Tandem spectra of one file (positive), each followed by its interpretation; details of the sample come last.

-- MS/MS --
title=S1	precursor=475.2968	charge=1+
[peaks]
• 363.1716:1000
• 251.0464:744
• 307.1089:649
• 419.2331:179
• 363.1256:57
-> Likely formula C28H43O4P ([M+H]+, ion C28H44O4P+). Elutes at 609 s.
Structure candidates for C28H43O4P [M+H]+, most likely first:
bis(2,4-ditert-butylphenyl) hydrogen phosphate, CC(C)(C)c1ccc(OP(=O)(O)Oc2ccc(C(C)(C)C)cc2C(C)(C)C)c(C(C)(C)C)c1 36%
something else 64%
Peak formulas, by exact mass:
251.0464 C12H12O4P+
307.1089 C16H20O4P+
363.1716 C20H28O4P+
419.2331 C24H36O4P+

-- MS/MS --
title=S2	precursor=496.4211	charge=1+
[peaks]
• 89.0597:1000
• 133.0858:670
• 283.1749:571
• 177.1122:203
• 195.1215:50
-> Likely formula C26H54O7 ([M+NH4]+, ion C26H58NO7+). Likely class: Organooxygen compounds. Elutes at 402 s.
Structure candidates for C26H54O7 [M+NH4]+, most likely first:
3,6,9,12,15,18-Hexaoxadotriacontan-1-ol, CCCCCCCCCCCCCCOCCOCCOCCOCCOCCOCCO 30%
CCCCCCCCCCCCC(C)OCCOCCOCCOCCOCCOCCO (in silico) 7%
something else 63%
Peak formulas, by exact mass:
283.1749 C12H27O7+

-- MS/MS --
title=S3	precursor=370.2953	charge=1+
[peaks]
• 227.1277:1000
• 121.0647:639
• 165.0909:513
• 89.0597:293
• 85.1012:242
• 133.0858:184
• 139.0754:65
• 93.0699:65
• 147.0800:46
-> Likely formula C21H36O4 ([M+NH4]+, ion C21H40NO4+). Elutes at 336 s.
Structure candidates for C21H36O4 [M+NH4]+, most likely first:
CCCCCCC(C)(C)c1ccc(OCCOCCOCCO)cc1 29%
something else 71%
Peak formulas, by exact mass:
85.1012 C6H13+
93.0699 C7H9+
121.0647 C8H9O+
139.0754 C8H11O2+
147.0800 C10H11O+
165.0909 C10H13O2+
227.1277 C12H19O4+

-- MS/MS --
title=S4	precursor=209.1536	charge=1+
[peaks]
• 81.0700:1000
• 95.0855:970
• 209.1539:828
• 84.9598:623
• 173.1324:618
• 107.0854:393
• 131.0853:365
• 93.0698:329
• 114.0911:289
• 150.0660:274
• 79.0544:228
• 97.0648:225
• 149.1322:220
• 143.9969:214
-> Composition C13H21O2+; not identified further. Elutes at 448 s.
Peak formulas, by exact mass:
79.0544 C6H7+
81.0700 C6H9+
93.0698 C7H9+
95.0855 C7H11+
97.0648 C6H9O+
107.0854 C8H11+
131.0853 C10H11+
149.1322 C11H17+
173.1324 C13H17+
209.1539 C13H21O2+ (precursor)

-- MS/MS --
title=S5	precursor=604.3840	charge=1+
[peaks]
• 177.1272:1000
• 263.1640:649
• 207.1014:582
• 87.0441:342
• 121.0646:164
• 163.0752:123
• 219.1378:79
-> Composition C34H54NO8+; not identified further. Elutes at 356 s.
Peak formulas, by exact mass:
87.0441 C4H7O2+
121.0646 C8H9O+
163.0752 C10H11O2+
177.1272 C12H17O+
207.1014 C12H15O3+
219.1378 C14H19O2+
263.1640 C16H23O3+

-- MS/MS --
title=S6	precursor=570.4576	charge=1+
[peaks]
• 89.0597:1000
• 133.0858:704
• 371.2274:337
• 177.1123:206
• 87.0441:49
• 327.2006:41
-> Likely formula C29H60O9 ([M+NH4]+, ion C29H64NO9+). Elutes at 363 s.
Structure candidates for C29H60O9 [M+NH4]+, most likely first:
CCCCCCCCCCCC(C)OCCOCCOCCOCCOCCOCCOCCOCCO 26%
CCCCCCCCCCCCCOCCOCCOCCOCCOCCOCCOCCOCCO 14%
CCCCCCCCCCC(CC)OCCOCCOCCOCCOCCOCCOCCOCCO (in silico) 4%
CCCCCCC(CCCCCC)OCCOCCOCCOCCOCCOCCOCCOCCO (in silico) 3%
something else 53%
Peak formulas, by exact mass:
87.0441 C4H7O2+
89.0597 C4H9O2+
133.0858 C6H13O3+
177.1123 C8H17O4+
327.2006 C14H31O8+
371.2274 C16H35O9+

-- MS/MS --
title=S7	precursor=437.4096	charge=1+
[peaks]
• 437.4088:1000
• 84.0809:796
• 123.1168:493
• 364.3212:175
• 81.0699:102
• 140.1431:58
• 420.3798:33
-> Likely formula C27H52N2O2 ([M+H]+, ion C27H53N2O2+). Elutes at 390 s.
Structure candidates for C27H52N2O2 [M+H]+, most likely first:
CCCCCCCCCCCCCCCCC(=O)C(=O)NC1CC(C)(C)NC(C)(C)C1 (in silico) 13%
CCCCCCC(O)CC=CCCCCCCCC(=O)NC1CC(C)(C)NC(C)(C)C1 (in silico) 7%
something else 80%
Peak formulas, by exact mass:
81.0699 C6H9+
84.0809 C5H10N+
123.1168 C9H15+
140.1431 C9H18N+
364.3212 C23H42NO2+
437.4088 C27H53N2O2+ (precursor)

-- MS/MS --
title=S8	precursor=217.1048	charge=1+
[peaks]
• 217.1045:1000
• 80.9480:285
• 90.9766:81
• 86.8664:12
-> No confident match or formula. Elutes at 539 s.

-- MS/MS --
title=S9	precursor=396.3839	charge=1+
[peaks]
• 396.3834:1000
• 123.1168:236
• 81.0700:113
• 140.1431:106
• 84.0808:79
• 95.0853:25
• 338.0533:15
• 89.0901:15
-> Likely formula C25H49NO2 ([M+H]+, ion C25H50NO2+). Elutes at 383 s.
Structure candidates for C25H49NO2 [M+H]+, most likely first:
(2,2,6,6-tetramethylpiperidin-4-yl) hexadecanoate, CCCCCCCCCCCCCCCC(=O)OC1CC(C)(C)NC(C)(C)C1 46%
something else 54%
Peak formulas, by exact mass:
81.0700 C6H9+
84.0808 C5H10N+
95.0853 C7H11+
123.1168 C9H15+
140.1431 C9H18N+
396.3834 C25H50NO2+ (precursor)

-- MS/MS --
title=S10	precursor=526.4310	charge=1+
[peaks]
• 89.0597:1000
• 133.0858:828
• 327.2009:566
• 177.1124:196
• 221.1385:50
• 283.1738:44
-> Likely formula C27H56O8 ([M+NH4]+, ion C27H60NO8+). Likely class: Organooxygen compounds. Elutes at 366 s.
Structure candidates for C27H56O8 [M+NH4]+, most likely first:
CCCCCCCCCCCCCOCCOCCOCCOCCOCCOCCOCCO 19%
CCCCCCCCCCCC(C)OCCOCCOCCOCCOCCOCCOCCO (in silico) 10%
something else 71%
Peak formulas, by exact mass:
327.2009 C14H31O8+

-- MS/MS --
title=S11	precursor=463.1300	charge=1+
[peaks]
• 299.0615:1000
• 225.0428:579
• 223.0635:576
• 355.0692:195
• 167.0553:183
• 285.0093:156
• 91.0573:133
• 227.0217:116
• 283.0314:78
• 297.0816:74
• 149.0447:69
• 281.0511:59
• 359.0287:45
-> Composition C23H22F3N2O3S+; not identified further. Elutes at 385 s.
Peak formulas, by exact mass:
91.0573 C4H11S+
281.0511 C16H7F2N2O+
297.0816 C20H10FN2+
299.0615 C16H9F2N2O2+
355.0692 C19H10F3N2O2+
359.0287 C17H9F2N2O3S+

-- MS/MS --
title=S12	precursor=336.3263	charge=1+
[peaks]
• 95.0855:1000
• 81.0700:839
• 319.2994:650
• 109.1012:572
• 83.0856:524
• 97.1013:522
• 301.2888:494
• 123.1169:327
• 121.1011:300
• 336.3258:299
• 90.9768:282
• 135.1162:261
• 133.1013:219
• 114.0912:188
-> Likely formula C22H41NO ([M+H]+, ion C22H42NO+). Elutes at 364 s.
Peak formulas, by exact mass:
81.0700 C6H9+
83.0856 C6H11+
95.0855 C7H11+
97.1013 C7H13+
109.1012 C8H13+
114.0912 C6H12NO+
121.1011 C9H13+
123.1169 C9H15+
133.1013 C10H13+
135.1162 C10H15+
301.2888 C22H37+
319.2994 C22H39O+
336.3258 C22H42NO+ (precursor)

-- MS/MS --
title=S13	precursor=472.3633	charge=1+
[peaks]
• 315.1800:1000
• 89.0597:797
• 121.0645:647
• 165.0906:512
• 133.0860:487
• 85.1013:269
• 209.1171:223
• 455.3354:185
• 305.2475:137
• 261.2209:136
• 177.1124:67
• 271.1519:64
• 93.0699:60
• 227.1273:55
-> Composition C26H50NO6+; not identified further. Elutes at 350 s.
Peak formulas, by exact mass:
85.1013 C6H13+
93.0699 C7H9+
121.0645 C8H9O+
165.0906 C10H13O2+
209.1171 C12H17O3+
227.1273 C12H19O4+
315.1800 C16H27O6+
455.3354 C26H47O6+

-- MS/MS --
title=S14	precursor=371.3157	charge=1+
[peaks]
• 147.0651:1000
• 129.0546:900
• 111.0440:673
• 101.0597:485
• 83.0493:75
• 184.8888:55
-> Level 3: C22H42O4 | [M+H]+ | Di(2-ethylhexyl) adipate or isomer | C(CCCC(=O)OCC(CC)CCCC)C(=O)OCC(CC)CCCC. Elutes at 542 s.
Peak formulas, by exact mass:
83.0493 C5H7O+
101.0597 C5H9O2+
111.0440 C6H7O2+
129.0546 C6H9O3+
147.0651 C6H11O4+

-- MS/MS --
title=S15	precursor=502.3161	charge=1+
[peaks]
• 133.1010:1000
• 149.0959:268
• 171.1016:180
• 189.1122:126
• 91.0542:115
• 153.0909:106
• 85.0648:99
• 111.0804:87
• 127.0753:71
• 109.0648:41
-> C29H40O6, [M+NH4]+: c1(C2OC(CCC)C3OC(c4ccc(CCC)cc4)OC(C(O)CO)C3O2)ccc(CCC)cc1 or an isomer (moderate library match). Elutes at 373 s.
Peak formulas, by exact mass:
85.0648 C5H9O+
91.0542 C7H7+
109.0648 C7H9O+
133.1010 C10H13+
149.0959 C10H13O+
153.0909 C9H13O2+
171.1016 C9H15O3+
189.1122 C9H17O4+

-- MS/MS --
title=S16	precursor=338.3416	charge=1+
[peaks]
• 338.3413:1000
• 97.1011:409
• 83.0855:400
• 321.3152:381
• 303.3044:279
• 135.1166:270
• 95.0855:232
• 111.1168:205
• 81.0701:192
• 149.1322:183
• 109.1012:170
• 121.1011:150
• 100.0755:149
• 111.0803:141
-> Likely formula C22H43NO ([M+H]+, ion C22H44NO+). Elutes at 547 s.
Peak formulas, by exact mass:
81.0701 C6H9+
83.0855 C6H11+
95.0855 C7H11+
97.1011 C7H13+
100.0755 C5H10NO+
109.1012 C8H13+
111.0803 C7H11O+
111.1168 C8H15+
121.1011 C9H13+
135.1166 C10H15+
149.1322 C11H17+
303.3044 C22H39+
321.3152 C22H41O+
338.3413 C22H44NO+ (precursor)

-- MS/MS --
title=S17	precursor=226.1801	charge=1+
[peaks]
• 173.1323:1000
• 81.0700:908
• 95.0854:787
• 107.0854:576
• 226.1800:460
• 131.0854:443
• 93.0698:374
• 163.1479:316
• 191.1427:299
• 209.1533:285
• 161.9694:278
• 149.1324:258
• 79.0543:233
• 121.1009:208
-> Level 3: related to the [M+H-H2O]+ ion of Brassylic acid, O=C(O)CCCCCCCCCCCC(=O)O, with +HN -O (-0.9840 Da). Ion formula C13H24NO2+. The link is tentative. Elutes at 448 s.
Peak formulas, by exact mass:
79.0543 C6H7+
81.0700 C6H9+
93.0698 C7H9+
95.0854 C7H11+
107.0854 C8H11+
121.1009 C9H13+
131.0854 C10H11+
149.1324 C11H17+
163.1479 C12H19+
173.1323 C13H17+
191.1427 C13H19O+
209.1533 C13H21O2+
226.1800 C13H24NO2+ (precursor)

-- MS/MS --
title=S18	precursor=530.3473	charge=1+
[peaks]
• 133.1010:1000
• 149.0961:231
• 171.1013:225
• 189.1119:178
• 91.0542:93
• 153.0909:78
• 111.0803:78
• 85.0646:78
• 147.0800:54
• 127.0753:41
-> Composition C31H48NO6+; not identified further. Elutes at 374 s.
Peak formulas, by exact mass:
85.0646 C5H9O+
91.0542 C7H7+
111.0803 C7H11O+
127.0753 C7H11O2+
133.1010 C10H13+
147.0800 C10H11O+
149.0961 C10H13O+
153.0909 C9H13O2+
171.1013 C9H15O3+
189.1119 C9H17O4+

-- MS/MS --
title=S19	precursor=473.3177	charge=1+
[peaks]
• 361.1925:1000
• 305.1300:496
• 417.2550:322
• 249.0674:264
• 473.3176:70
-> Likely formula C29H45O3P ([M+H]+, ion C29H46O3P+). Likely class: Benzene and substituted derivatives. Elutes at 542 s.
Structure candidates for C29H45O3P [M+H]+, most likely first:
CC(C)(C)c1ccc(OP(C)(=O)Oc2ccc(C(C)(C)C)cc2C(C)(C)C)c(C(C)(C)C)c1 25%
bis(2,4-ditert-butylphenyl) methyl phosphite, COP(Oc1ccc(C(C)(C)C)cc1C(C)(C)C)Oc1ccc(C(C)(C)C)cc1C(C)(C)C 14%
Cc1cc(C(C)(C)C)c(OP(O)Oc2ccc(C(C)(C)C)cc2C(C)(C)C)c(C(C)(C)C)c1 11%
something else 50%
Peak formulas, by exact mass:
249.0674 C13H14O3P+
305.1300 C17H22O3P+
361.1925 C21H30O3P+
417.2550 C25H38O3P+
473.3176 C29H46O3P+ (precursor)

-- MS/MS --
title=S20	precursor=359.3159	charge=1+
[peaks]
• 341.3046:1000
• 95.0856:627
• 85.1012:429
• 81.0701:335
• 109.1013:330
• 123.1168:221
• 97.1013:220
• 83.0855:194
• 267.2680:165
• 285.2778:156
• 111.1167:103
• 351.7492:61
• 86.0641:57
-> C21H42O4, [M+H]+: MG 18:0 or an isomer (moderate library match). Elutes at 474 s.
Peak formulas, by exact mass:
81.0701 C6H9+
83.0855 C6H11+
85.1012 C6H13+
95.0856 C7H11+
97.1013 C7H13+
109.1013 C8H13+
111.1167 C8H15+
123.1168 C9H15+
267.2680 C18H35O+
285.2778 C18H37O2+
341.3046 C21H41O3+

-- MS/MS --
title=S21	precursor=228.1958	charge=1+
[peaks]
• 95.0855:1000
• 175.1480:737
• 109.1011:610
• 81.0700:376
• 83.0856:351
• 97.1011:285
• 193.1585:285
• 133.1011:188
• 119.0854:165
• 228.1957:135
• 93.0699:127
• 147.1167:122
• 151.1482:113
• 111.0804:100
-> Composition C13H26NO2+; not identified further. Likely class: Fatty Acyls. Elutes at 447 s.
Peak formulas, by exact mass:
81.0700 C6H9+
83.0856 C6H11+
93.0699 C7H9+
95.0855 C7H11+
97.1011 C7H13+
109.1011 C8H13+
111.0804 C7H11O+
119.0854 C9H11+
133.1011 C10H13+
147.1167 C11H15+
151.1482 C11H19+
175.1480 C13H19+
193.1585 C13H21O+
228.1957 C13H26NO2+ (precursor)

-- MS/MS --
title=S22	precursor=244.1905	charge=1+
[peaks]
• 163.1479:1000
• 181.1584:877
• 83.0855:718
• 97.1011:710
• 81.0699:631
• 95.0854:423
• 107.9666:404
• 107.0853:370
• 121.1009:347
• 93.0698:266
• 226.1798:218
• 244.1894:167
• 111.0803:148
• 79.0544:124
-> Composition C13H26NO3+; not identified further. Elutes at 458 s.
Peak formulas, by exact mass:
79.0544 C6H7+
81.0699 C6H9+
83.0855 C6H11+
93.0698 C7H9+
95.0854 C7H11+
97.1011 C7H13+
107.0853 C8H11+
111.0803 C7H11O+
121.1009 C9H13+
163.1479 C12H19+
181.1584 C12H21O+
226.1798 C13H24NO2+
244.1894 C13H26NO3+ (precursor)

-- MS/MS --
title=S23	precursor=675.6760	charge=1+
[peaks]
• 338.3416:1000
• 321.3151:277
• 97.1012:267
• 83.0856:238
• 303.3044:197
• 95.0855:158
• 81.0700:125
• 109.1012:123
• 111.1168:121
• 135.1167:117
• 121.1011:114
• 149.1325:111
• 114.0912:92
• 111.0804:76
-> Composition C44H87N2O2+; not identified further. Elutes at 541 s.
Peak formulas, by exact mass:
81.0700 C6H9+
83.0856 C6H11+
95.0855 C7H11+
97.1012 C7H13+
109.1012 C8H13+
111.0804 C7H11O+
111.1168 C8H15+
114.0912 C6H12NO+
121.1011 C9H13+
135.1167 C10H15+
149.1325 C11H17+
303.3044 C22H39+
321.3151 C22H41O+
338.3416 C22H44NO+

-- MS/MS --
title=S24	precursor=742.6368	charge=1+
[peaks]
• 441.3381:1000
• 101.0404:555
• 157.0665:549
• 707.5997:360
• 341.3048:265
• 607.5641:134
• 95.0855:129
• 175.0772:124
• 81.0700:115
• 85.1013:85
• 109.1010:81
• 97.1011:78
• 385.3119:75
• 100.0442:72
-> Lipid: DG 18:0_26:6 (C47H80O5, [M+NH4]+). Elutes at 473 s.
Peak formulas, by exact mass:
81.0700 C6H9+
85.1013 C6H13+
95.0855 C7H11+
97.1011 C7H13+
109.1010 C8H13+
341.3048 C21H41O3+
607.5641 C39H75O4+

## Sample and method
Organism or sample type: Tunicata
Mass spectrometer: Q Exactive
Preparation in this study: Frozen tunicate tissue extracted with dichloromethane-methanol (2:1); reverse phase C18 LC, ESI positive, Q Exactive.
This injection: strain: Didemnum sp - Black and cream patch; method: C18 reverse phase, ESI positive, Q Exactive; extract: dichloromethane-methanol (2:1); material: tunicate tissue
Project: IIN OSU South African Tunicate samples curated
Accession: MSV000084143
